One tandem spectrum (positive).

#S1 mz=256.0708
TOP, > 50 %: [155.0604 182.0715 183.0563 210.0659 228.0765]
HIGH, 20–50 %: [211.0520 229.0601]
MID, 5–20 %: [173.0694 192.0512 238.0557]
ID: C13H10N3O3+; most likely C13H9N3O3 as [M+H]+. No structure assigned. Eluted at 4.3 min.

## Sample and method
Source given for the study: environmental samples
Mass spectrometer: maXis
Study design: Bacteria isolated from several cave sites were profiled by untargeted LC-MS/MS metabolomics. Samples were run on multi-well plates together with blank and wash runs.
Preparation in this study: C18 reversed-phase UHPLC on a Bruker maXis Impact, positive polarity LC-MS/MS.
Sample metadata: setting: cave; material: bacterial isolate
Dataset: Cave Bacteria Metabolic Profiling
